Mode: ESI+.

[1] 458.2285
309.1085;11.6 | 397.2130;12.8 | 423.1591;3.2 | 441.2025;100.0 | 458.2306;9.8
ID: Best ion formula, uncertain: C24H32N3O6+. Observed at 5.8 min.
Annotated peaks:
  309.1085 C14H17N2O6+ loss of C10H15N
  397.2130 C23H29N2O4+ loss of CH3NO2
  441.2025 C24H29N2O6+ loss of NH3
  458.2306 C24H32N3O6+ (precursor)

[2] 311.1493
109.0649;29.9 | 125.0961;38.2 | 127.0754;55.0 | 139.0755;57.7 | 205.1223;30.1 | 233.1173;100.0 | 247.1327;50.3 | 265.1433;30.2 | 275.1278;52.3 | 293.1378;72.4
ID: Unknown. Observed at 5.8 min.

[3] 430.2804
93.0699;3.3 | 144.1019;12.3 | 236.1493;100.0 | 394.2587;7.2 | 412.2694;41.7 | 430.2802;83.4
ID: Ion C22H40NO7+, likely [M+H]+ of C22H39NO7; structure open. Observed at 5.9 min.
Annotated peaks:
  144.1019 C7H14NO2+
  236.1493 C10H22NO5+ loss of C12H18O2
  394.2587 C22H36NO5+ loss of 2 H2O
  412.2694 C22H38NO6+ loss of H2O
  430.2802 C22H40NO7+ (precursor)

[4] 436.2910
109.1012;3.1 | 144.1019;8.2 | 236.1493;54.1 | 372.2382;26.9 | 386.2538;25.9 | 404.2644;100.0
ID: The ion is best explained as C21H42NO8+. Observed at 5.9 min.
Annotated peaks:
  236.1493 C10H22NO5+
  372.2382 C19H34NO6+ loss of C2H8O2
  386.2538 C20H36NO6+ loss of CH6O2
  404.2644 C20H38NO7+ loss of CH4O

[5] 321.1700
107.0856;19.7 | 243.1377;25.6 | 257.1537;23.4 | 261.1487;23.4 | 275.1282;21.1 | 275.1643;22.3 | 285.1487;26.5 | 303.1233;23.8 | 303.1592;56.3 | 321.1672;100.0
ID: No annotation. Observed at 6.1 min.

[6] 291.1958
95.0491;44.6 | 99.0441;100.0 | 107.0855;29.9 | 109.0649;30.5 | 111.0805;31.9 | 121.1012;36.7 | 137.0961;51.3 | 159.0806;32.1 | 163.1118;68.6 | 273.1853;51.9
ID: Unassigned. Observed at 6.2 min.

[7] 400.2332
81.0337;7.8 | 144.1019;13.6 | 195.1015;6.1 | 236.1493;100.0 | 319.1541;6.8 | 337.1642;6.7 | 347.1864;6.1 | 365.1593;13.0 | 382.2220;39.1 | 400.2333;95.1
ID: Best ion formula, uncertain: C20H34NO7+. Observed at 6.2 min.
Annotated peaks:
  81.0337 C5H5O+
  144.1019 C7H14NO2+
  195.1015 C11H15O3+
  236.1493 C10H22NO5+ loss of C10H12O2
  319.1541 C18H23O5+ loss of C2H11NO2
  337.1642 C18H25O6+ loss of C2H9NO
  382.2220 C20H32NO6+ loss of H2O
  400.2333 C20H34NO7+ (precursor)

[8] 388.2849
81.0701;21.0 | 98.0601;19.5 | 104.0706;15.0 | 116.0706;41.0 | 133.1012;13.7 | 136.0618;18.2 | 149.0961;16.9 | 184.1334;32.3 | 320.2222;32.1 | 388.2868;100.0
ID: Best ion formula, uncertain: C24H38NO3+. Observed at 6.5 min.
Annotated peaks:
  81.0701 C6H9+
  98.0601 C5H8NO+
  104.0706 C4H10NO2+
  116.0706 C5H10NO2+
  149.0961 C10H13O+
  184.1334 C10H18NO2+
  320.2222 C19H30NO3+ loss of C5H8
  388.2868 C24H38NO3+ (precursor)

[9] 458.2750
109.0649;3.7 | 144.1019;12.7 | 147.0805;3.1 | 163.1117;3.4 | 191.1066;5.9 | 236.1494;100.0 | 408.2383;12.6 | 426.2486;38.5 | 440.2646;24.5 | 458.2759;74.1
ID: Composition C23H40NO8+; not identified further. Observed at 6.5 min.
Annotated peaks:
  144.1019 C7H14NO2+
  191.1066 C12H15O2+
  236.1494 C10H22NO5+
  408.2383 C22H34NO6+ loss of CH6O2
  426.2486 C22H36NO7+ loss of CH4O
  440.2646 C23H38NO7+ loss of H2O
  458.2759 C23H40NO8+ (precursor)

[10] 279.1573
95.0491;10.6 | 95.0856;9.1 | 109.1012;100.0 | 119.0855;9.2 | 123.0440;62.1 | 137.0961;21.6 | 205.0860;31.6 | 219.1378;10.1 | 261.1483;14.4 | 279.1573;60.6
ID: Composition C14H24NaO4+; not identified further. Another ion of the same compound would help confirm this. Observed at 6.8 min.
Annotated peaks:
  95.0491 C6H7O+ loss of C8H17NaO3
  95.0856 C7H11+ loss of C7H13NaO4
  109.1012 C8H13+ loss of C6H11NaO4
  119.0855 C9H11+ loss of C5H13NaO4
  123.0440 C7H7O2+ loss of C7H17NaO2
  137.0961 C9H13O+ loss of C5H11NaO3
  219.1378 C14H19O2+ loss of H5NaO2
  279.1573 C14H24NaO4+ (precursor)

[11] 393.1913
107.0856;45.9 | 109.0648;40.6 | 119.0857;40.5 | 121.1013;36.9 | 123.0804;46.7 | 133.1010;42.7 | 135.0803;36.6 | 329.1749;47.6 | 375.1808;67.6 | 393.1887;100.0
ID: Ion C21H29O7+, likely [M+H]+ of C21H28O7; structure open. Observed at 6.8 min.
Annotated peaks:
  107.0856 C8H11+
  109.0648 C7H9O+
  119.0857 C9H11+
  135.0803 C9H11O+
  329.1749 C20H25O4+ loss of CH2O2 + H2O
  375.1808 C21H27O6+ loss of H2O
  393.1887 C21H29O7+ (precursor)

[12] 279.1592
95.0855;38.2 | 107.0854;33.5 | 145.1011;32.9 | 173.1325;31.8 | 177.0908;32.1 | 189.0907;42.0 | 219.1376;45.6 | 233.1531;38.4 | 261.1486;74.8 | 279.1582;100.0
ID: Level 3: related to the [M+H]+ ion of parthenolide, C=C1C(=O)OC2C1CCC(C)=CCCC1(C)OC21, with +CH2O (+30.0106 Da). 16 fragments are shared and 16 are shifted. Ion C16H23O4+, neutral C16H22O4. The scaffold is a hypothesis. Observed at 7.2 min.
Annotated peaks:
  95.0855 C7H11+ loss of C9H12O4
  107.0854 C8H11+ loss of C8H12O4
  145.1011 C11H13+ loss of C5H10O4
  177.0908 C11H13O2+ loss of C5H10O2
  189.0907 C12H13O2+ loss of C4H10O2
  219.1376 C14H19O2+ loss of C2H4O2
  233.1531 C15H21O2+ loss of CH2O2
  261.1486 C16H21O3+ loss of H2O
  279.1582 C16H23O4+ (precursor)

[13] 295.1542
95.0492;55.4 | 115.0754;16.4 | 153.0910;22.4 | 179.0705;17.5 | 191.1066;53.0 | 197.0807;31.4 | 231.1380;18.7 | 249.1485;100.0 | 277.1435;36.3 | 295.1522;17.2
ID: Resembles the [M+H-2H2O]+ spectrum of Dihydroartemisinin (CC1CCC2C(C)C(O)OC3OC4(C)CCC1C32OO4, m/z 249.1485); the precursor differs by +CH2O2. (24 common, 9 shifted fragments) That gives C16H23O5+. The link is tentative. Observed at 7.3 min.
Annotated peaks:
  95.0492 C6H7O+
  153.0910 C9H13O2+ loss of C7H10O3
  179.0705 C10H11O3+ loss of C6H12O2
  191.1066 C12H15O2+ loss of C4H8O3
  197.0807 C10H13O4+ loss of C6H10O
  231.1380 C15H19O2+ loss of CH2O2 + H2O
  249.1485 C15H21O3+ loss of CH2O2
  277.1435 C16H21O4+ loss of H2O
  295.1522 C16H23O5+ (precursor)

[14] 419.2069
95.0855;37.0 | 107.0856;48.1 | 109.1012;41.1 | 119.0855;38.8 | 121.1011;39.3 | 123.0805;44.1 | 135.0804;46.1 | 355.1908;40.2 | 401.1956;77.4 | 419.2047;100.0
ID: Ion C23H31O7+, likely [M+H]+ of C23H30O7; structure open. Observed at 7.3 min.
Annotated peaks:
  95.0855 C7H11+
  107.0856 C8H11+
  109.1012 C8H13+
  119.0855 C9H11+
  135.0804 C9H11O+
  355.1908 C22H27O4+ loss of CH2O2 + H2O
  401.1956 C23H29O6+ loss of H2O
  419.2047 C23H31O7+ (precursor)

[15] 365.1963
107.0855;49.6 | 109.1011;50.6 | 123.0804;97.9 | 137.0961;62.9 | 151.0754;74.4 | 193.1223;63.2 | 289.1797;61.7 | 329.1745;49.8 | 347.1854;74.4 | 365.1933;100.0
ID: No confident match or formula. Observed at 7.4 min.

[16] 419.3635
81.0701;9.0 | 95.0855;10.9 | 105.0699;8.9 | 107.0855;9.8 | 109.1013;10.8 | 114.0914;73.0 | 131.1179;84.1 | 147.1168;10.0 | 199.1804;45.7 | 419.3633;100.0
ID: Ion C26H47N2O2+, likely [M+H]+ of C26H46N2O2; structure open. Observed at 7.5 min.
Annotated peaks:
  81.0701 C6H9+
  95.0855 C7H11+
  105.0699 C8H9+
  107.0855 C8H11+
  109.1013 C8H13+
  114.0914 C6H12NO+
  131.1179 C6H15N2O+
  147.1168 C11H15+
  199.1804 C11H23N2O+
  419.3633 C26H47N2O2+ (precursor)

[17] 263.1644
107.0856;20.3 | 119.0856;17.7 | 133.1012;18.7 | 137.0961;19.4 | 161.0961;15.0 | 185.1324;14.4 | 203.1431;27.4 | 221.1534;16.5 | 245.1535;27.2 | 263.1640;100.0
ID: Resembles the [M+H]+ spectrum of parthenolide (C=C1C(=O)OC2C1CCC(C)=CCCC1(C)OC21, m/z 249.1485); the precursor differs by +CH2. (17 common, 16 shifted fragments) Likely C16H22O3, observed as [M+H]+. Treat the relationship as a lead only. Observed at 7.8 min.
Annotated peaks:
  107.0856 C8H11+ loss of C8H12O3
  119.0856 C9H11+ loss of C7H12O3
  137.0961 C9H13O+ loss of C7H10O2
  161.0961 C11H13O+ loss of C5H10O2
  185.1324 C14H17+ loss of C2H6O3
  203.1431 C14H19O+ loss of C2H4O2
  245.1535 C16H21O2+ loss of H2O
  263.1640 C16H23O3+ (precursor)

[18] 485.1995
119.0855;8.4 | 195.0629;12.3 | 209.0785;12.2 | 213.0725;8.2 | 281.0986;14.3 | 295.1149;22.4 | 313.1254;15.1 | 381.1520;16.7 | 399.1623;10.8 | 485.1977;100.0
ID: Ion C21H34NaO11+, likely [M+Na]+ of C21H34O11; structure open. Likely class: Carboxylic acids and derivatives. Observed at 7.9 min.
Annotated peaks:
  119.0855 C9H11+
  195.0629 C8H12NaO4+
  209.0785 C9H14NaO4+
  213.0725 C8H14NaO5+
  281.0986 C12H18NaO6+
  295.1149 C13H20NaO6+ loss of C8H14O5
  313.1254 C13H22NaO7+ loss of C8H12O4
  381.1520 C17H26NaO8+ loss of C4H8O3
  399.1623 C17H28NaO9+ loss of C4H6O2
  485.1977 C21H34NaO11+ (precursor)
Ranked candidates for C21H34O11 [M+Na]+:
  COC(=O)CC(C)OC(=O)CC(C)OC(=O)CC(C)OC(=O)CC(C)OC(=O)CC(C)O (in silico) 0.13
  other 0.87

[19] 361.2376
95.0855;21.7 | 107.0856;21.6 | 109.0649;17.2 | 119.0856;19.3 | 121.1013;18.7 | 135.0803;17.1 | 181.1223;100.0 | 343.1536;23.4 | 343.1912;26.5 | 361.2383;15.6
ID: Composition C22H33O4+; not identified further. Observed at 7.9 min.
Annotated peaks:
  95.0855 C7H11+
  107.0856 C8H11+
  109.0649 C7H9O+
  119.0856 C9H11+
  135.0803 C9H11O+
  181.1223 C11H17O2+ loss of C11H16O2
  361.2383 C22H33O4+ (precursor)

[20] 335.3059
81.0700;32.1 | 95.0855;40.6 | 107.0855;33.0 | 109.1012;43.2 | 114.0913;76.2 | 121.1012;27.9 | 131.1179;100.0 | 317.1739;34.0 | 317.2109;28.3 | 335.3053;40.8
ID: Ion C21H39N2O+, likely [M+H]+ of C21H38N2O; structure open. Observed at 8.4 min.
Annotated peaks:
  81.0700 C6H9+
  95.0855 C7H11+
  107.0855 C8H11+
  109.1012 C8H13+
  114.0913 C6H12NO+
  131.1179 C6H15N2O+
  335.3053 C21H39N2O+ (precursor)

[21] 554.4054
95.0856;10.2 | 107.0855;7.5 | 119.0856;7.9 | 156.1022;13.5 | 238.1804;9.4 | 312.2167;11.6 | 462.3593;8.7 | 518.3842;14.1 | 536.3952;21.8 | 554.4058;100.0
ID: Ion C31H56NO7+, likely [M+H]+ of C31H55NO7; structure open. Observed at 8.4 min.
Annotated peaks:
  95.0856 C7H11+
  107.0855 C8H11+
  119.0856 C9H11+
  156.1022 C8H14NO2+
  238.1804 C14H24NO2+
  312.2167 C17H30NO4+
  518.3842 C31H52NO5+ loss of 2 H2O
  536.3952 C31H54NO6+ loss of H2O
  554.4058 C31H56NO7+ (precursor)

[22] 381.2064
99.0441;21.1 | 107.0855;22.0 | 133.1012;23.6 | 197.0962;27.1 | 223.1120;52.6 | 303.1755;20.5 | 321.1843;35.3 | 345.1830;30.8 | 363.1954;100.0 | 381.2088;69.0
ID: No confident match or formula. Observed at 8.5 min.

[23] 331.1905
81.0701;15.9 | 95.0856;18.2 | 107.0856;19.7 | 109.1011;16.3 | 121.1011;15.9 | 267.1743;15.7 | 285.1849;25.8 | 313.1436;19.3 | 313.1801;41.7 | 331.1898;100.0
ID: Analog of 3,8,12,16-tetramethyl-7,18-dioxatricyclo[13.3.0.06,8]octadeca-2,11,15-trien-17-one (CC1=CCCC2(C)OC2CCC(C)=CC2OC(=O)C(C)=C2CC1); mass difference +13.9793, +O -H2. (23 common, 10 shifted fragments) That gives C20H26O4 ([M+H]+). The link is tentative. Observed at 8.6 min.
Annotated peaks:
  81.0701 C6H9+
  95.0856 C7H11+
  107.0856 C8H11+
  109.1011 C8H13+
  267.1743 C19H23O+ loss of CH2O2 + H2O
  285.1849 C19H25O2+ loss of CH2O2
  313.1801 C20H25O3+ loss of H2O
  331.1898 C20H27O4+ (precursor)

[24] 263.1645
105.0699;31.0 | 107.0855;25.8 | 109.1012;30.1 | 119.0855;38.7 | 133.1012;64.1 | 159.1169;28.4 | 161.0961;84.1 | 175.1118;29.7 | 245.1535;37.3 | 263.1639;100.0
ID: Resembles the [M+H-2H2O]+ spectrum of Dihydroartemisinin (CC1CCC2C(C)C(O)OC3OC4(C)CCC1C32OO4, m/z 249.1485); the precursor differs by +CH2. 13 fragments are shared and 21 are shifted. That gives C16H23O3+. The formula is firmer than the structure. Observed at 8.6 min.
Annotated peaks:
  105.0699 C8H9+ loss of C8H14O3
  107.0855 C8H11+ loss of C8H12O3
  109.1012 C8H13+ loss of C8H10O3
  119.0855 C9H11+ loss of C7H12O3
  159.1169 C12H15+ loss of C4H8O3
  161.0961 C11H13O+ loss of C5H10O2
  175.1118 C12H15O+ loss of C4H8O2
  245.1535 C16H21O2+ loss of H2O
  263.1639 C16H23O3+ (precursor)

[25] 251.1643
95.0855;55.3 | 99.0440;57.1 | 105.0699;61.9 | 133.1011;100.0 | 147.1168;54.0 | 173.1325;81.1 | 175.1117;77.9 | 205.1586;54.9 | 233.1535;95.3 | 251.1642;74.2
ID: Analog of parthenolide (C=C1C(=O)OC2C1CCC(C)=CCCC1(C)OC21); mass difference +2.0157, +H2. (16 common, 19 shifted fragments) So [M+H]+ of C15H22O3. Reads as two more hydrogens (a reduced form). Treat the relationship as a lead only. Observed at 8.6 min.
Annotated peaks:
  95.0855 C7H11+ loss of C8H12O3
  105.0699 C8H9+ loss of C7H14O3
  147.1168 C11H15+ loss of C4H8O3
  173.1325 C13H17+ loss of C2H6O3
  175.1117 C12H15O+ loss of C3H8O2
  205.1586 C14H21O+ loss of CH2O2
  233.1535 C15H21O2+ loss of H2O
  251.1642 C15H23O3+ (precursor)

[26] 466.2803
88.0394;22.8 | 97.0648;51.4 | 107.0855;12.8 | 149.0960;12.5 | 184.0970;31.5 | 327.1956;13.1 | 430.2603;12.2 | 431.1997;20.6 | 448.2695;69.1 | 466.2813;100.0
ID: Composition C25H40NO7+; not identified further. Observed at 8.7 min.
Annotated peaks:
  88.0394 C3H6NO2+
  97.0648 C6H9O+
  107.0855 C8H11+
  149.0960 C10H13O+
  184.0970 C9H14NO3+
  448.2695 C25H38NO6+ loss of H2O
  466.2813 C25H40NO7+ (precursor)

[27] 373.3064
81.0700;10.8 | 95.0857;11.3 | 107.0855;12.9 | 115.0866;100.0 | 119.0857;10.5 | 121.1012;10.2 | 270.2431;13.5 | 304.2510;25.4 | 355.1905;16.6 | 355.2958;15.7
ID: Ion C20H41N2O4+, likely [M+H]+ of C20H40N2O4; structure open. Observed at 8.9 min.
Annotated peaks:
  81.0700 C6H9+
  95.0857 C7H11+
  107.0855 C8H11+
  115.0866 C5H11N2O+
  119.0857 C9H11+
  270.2431 C16H32NO2+ loss of C4H9NO2
  304.2510 C19H32N2O+•
  355.2958 C20H39N2O3+ loss of H2O
Ranked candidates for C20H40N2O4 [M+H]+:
  CCCCCCCCCCCCC(O)CC(=O)NC(CCCN)C(=O)O (in silico) 0.14
  other 0.86

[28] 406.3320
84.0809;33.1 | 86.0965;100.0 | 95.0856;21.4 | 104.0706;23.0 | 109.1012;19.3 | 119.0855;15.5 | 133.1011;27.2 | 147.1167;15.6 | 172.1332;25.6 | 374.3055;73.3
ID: Composition C25H44NO3+; not identified further. Observed at 9.0 min.
Annotated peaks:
  84.0809 C5H10N+
  86.0965 C5H12N+
  95.0856 C7H11+
  104.0706 C4H10NO2+
  109.1012 C8H13+
  119.0855 C9H11+
  147.1167 C11H15+
  172.1332 C9H18NO2+
  374.3055 C24H40NO2+ loss of CH4O

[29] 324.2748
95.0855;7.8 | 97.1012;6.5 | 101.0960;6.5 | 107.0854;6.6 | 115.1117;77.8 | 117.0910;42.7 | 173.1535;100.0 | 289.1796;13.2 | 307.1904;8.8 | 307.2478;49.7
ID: Ion C16H38NO5+, likely [M+NH4]+ of C16H34O5; structure open. Observed at 9.1 min.
Annotated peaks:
  95.0855 C7H11+
  97.1012 C7H13+
  101.0960 C6H13O+
  107.0854 C8H11+
  115.1117 C7H15O+
  117.0910 C6H13O2+
  173.1535 C10H21O2+ loss of C6H17NO3
  307.2478 C16H35O5+ loss of NH3
Ranked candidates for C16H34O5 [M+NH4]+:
  CCCCOCC(C)OCC(C)OCC(C)OCC(C)O 0.09
  3-[3-[3-(3-butoxypropoxy)propoxy]propoxy]propan-1-ol, CCCCOCCCOCCCOCCCOCCCO 0.08
  other 0.83

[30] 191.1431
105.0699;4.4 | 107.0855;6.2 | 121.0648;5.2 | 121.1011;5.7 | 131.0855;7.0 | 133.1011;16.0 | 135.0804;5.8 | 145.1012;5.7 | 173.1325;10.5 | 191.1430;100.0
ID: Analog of b-Caryophyllene oxide (C=C1CCC2OC2(C)CCC2C1CC2(C)C); mass difference -30.0470, -C2H6. 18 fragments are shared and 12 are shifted. So [M+H]+ of C13H18O. The formula is firmer than the structure. Observed at 9.1 min.
Annotated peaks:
  105.0699 C8H9+ loss of C5H10O
  107.0855 C8H11+ loss of C5H8O
  121.0648 C8H9O+ loss of C5H10
  131.0855 C10H11+ loss of C3H8O
  135.0804 C9H11O+ loss of C4H8
  145.1012 C11H13+ loss of C2H6O
  173.1325 C13H17+ loss of H2O
  191.1430 C13H19O+ (precursor)

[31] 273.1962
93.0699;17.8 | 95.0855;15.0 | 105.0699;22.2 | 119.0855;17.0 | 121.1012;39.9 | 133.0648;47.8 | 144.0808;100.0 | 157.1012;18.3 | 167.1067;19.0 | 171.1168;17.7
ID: Ion C17H25N2O+, likely [M+H]+ of C17H24N2O; structure open. Observed at 9.5 min.
Annotated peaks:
  93.0699 C7H9+ loss of C10H16N2O
  95.0855 C7H11+ loss of C10H14N2O
  105.0699 C8H9+ loss of C9H16N2O
  119.0855 C9H11+ loss of C8H14N2O
  133.0648 C9H9O+ loss of C8H16N2
  144.0808 C10H10N+ loss of C7H15NO
  157.1012 C12H13+ loss of C5H12N2O
  171.1168 C13H15+ loss of C4H10N2O
Ranked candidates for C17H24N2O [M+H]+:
  C7:0 Tryptamine, CCCCCCC(=O)NCCc1c[nH]c2ccccc12 (in silico) 0.10
  other 0.90

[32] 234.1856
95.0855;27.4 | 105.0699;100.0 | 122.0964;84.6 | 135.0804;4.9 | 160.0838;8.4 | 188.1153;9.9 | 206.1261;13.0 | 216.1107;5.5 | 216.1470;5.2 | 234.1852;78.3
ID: Ion C15H24NO+, likely [M+H]+ of C15H23NO; structure open. Observed at 9.6 min.
Annotated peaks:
  95.0855 C7H11+ loss of C8H13NO
  105.0699 C8H9+ loss of C7H15NO
  122.0964 C8H12N+ loss of C7H12O
  135.0804 C9H11O+ loss of C6H13N
  234.1852 C15H24NO+ (precursor)

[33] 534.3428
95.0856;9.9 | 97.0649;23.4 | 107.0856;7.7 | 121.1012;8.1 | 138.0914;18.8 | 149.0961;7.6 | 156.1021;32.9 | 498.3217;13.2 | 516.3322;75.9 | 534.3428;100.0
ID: Composition C30H48NO7+; not identified further. Observed at 9.6 min.
Annotated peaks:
  95.0856 C7H11+
  97.0649 C6H9O+
  107.0856 C8H11+
  138.0914 C8H12NO+
  149.0961 C10H13O+
  156.1021 C8H14NO2+
  498.3217 C30H44NO5+ loss of 2 H2O
  516.3322 C30H46NO6+ loss of H2O
  534.3428 C30H48NO7+ (precursor)

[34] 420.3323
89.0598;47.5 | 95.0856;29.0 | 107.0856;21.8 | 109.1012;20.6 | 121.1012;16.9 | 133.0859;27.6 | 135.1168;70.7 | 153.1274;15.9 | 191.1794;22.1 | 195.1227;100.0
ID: Ion C22H46NO6+, likely [M+NH4]+ of C22H42O6; structure open. Observed at 9.7 min.
Annotated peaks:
  95.0856 C7H11+
  107.0856 C8H11+
  109.1012 C8H13+
  135.1168 C10H15+
  153.1274 C10H17O+
  191.1794 C14H23+
  195.1227 C8H19O5+

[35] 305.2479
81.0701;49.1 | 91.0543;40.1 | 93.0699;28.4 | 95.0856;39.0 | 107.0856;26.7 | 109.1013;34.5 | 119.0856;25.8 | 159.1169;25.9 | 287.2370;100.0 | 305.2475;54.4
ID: Ion C20H33O2+, likely [M+H]+ of C20H32O2; structure open. Observed at 10.1 min.
Annotated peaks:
  81.0701 C6H9+
  91.0543 C7H7+
  93.0699 C7H9+
  95.0856 C7H11+
  107.0856 C8H11+ loss of C12H22O2
  109.1013 C8H13+ loss of C12H20O2
  119.0856 C9H11+ loss of C11H22O2
  159.1169 C12H15+ loss of C8H18O2
  287.2370 C20H31O+ loss of H2O
  305.2475 C20H33O2+ (precursor)

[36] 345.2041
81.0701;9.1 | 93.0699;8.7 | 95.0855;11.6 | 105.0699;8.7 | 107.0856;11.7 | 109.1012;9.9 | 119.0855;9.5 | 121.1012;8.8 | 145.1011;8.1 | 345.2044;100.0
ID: Composition C19H30NaO4+; not identified further. Another ion of the same compound would help confirm this. Observed at 10.3 min.
Annotated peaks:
  81.0701 C6H9+
  93.0699 C7H9+
  95.0855 C7H11+
  105.0699 C8H9+
  107.0856 C8H11+
  109.1012 C8H13+
  119.0855 C9H11+
  145.1011 C11H13+
  345.2044 C19H30NaO4+ (precursor)

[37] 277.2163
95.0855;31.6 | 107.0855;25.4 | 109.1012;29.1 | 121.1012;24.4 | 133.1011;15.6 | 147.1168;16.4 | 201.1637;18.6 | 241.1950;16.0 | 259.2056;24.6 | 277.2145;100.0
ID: Unassigned. Observed at 10.6 min.

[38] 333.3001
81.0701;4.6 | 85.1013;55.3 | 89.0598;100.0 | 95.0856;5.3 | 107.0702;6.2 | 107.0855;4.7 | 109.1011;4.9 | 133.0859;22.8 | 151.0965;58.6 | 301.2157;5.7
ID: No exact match. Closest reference: Triethylene Glycol Monododecyl Ether, CCCCCCCCCCCCOCCOCCOCCO ([M+H]+ 319.2843), shifted by +14.0157 (+CH2). (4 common, 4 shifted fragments) Ion C19H41O4+, neutral C19H40O4. The formula is firmer than the structure. Observed at 10.9 min.
Annotated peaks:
  85.1013 C6H13+
  107.0702 C4H11O3+
  151.0965 C6H15O4+ loss of C13H26

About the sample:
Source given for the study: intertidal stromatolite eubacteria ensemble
Acquired on: Q Exactive
Preparation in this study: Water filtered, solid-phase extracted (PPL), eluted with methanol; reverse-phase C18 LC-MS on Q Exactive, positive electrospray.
Setting: stromatolite barrage pool
Method: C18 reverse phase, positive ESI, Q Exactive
Material: pool water (dissolved organic matter)
Site: S6
Project: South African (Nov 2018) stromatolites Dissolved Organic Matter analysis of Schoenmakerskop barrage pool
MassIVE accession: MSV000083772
